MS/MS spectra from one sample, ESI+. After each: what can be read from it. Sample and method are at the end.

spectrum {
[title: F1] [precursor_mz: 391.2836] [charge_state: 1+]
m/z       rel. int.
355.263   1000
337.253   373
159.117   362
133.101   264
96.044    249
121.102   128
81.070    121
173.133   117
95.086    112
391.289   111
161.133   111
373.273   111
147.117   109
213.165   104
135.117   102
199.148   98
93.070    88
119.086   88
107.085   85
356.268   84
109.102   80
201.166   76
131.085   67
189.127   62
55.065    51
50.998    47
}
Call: Peaks explained: 355.263 C24H35O2+, 337.253 C24H33O+, 159.117 C12H15+. Composition C24H39O4+; not identified further. Class: Steroids and steroid derivatives. RT = 272 s

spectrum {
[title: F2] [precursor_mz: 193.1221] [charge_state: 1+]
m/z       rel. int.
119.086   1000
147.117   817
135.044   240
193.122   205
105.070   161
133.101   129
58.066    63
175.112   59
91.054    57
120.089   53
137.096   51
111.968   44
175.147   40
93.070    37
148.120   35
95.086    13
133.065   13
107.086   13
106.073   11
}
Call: Assigned ions: 175.112 C12H15O+, 147.117 C11H15+, 135.044 C8H7O2+, 133.101 C10H13+, 119.086 C9H11+, 105.070 C8H9+. Composition C12H17O2+; not identified further. RT = 275 s

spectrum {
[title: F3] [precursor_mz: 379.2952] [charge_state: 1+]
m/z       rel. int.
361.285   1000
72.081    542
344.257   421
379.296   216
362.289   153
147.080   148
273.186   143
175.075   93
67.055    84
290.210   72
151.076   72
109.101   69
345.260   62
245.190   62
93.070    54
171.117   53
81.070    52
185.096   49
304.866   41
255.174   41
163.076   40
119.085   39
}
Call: Fragment formulas: 361.285 C22H37N2O2+, 72.081 C4H10N+. Ion C22H39N2O3+, likely [M+H]+ of C22H38N2O3; structure open. RT = 276 s

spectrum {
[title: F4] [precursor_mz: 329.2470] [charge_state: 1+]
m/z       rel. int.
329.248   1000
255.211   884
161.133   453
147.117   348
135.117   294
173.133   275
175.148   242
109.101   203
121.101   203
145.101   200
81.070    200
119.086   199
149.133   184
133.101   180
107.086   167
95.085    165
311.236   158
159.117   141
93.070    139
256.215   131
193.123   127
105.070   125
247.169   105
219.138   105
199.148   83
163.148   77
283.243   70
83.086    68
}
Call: Fragment formulas: 255.211 C19H27+, 175.148 C13H19+, 173.133 C13H17+, 161.133 C12H17+, 147.117 C11H15+, 135.117 C10H15+. Composition C22H33O2+; not identified further. Class: Steroids and steroid derivatives. RT = 279 s

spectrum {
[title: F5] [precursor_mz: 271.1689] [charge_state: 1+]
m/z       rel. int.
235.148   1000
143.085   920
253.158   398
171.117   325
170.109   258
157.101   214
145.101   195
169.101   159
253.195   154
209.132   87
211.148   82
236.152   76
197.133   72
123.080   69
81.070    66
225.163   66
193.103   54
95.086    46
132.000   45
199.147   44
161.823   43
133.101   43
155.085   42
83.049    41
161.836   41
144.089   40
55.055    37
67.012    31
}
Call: Main product ions: 253.158 C18H21O+, 235.148 C18H19+, 143.085 C11H11+. Composition C18H23O2+; not identified further. RT = 276 s

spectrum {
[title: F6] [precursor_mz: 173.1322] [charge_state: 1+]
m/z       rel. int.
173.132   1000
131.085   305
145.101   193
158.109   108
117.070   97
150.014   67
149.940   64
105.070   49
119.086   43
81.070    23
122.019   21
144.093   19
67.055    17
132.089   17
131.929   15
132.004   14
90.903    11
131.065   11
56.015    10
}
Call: Fragments: 145.101 C11H13+, 131.085 C10H11+, 117.070 C9H9+. Composition C13H17+; not identified further. RT = 270 s

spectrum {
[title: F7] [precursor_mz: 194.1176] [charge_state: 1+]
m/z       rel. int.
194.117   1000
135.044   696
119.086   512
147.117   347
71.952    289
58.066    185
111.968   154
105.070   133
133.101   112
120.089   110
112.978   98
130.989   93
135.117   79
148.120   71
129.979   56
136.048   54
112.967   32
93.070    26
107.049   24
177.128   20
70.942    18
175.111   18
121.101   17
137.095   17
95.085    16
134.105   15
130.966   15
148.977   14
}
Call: Main product ions: 135.044 C8H7O2+, 119.086 C9H11+, 58.066 C3H8N+. Composition C11H16NO2+; not identified further. RT = 274 s.
Possible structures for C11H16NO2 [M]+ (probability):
(4-carboxyphenyl)methyl-trimethylazanium, C[N+](C)(C)Cc1ccc(C(=O)O)cc1: 38%
other: 62%

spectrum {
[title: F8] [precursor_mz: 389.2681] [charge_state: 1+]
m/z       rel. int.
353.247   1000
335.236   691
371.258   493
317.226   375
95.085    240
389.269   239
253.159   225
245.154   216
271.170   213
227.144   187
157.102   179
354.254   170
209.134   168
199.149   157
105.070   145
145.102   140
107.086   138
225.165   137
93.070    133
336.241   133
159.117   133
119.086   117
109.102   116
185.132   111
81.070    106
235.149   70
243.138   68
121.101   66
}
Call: Main product ions: 371.258 C24H35O3+, 353.247 C24H33O2+, 335.236 C24H31O+. Composition C24H37O4+; not identified further. Class: Steroids and steroid derivatives. RT = 275 s

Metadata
Source: Rattus
Mass spectrometer: Q Exactive
Preparation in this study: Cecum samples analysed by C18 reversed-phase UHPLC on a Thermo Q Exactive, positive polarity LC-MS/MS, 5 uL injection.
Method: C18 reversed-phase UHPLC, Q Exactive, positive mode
Material: cecum
Study: SEED - Rat Cecum
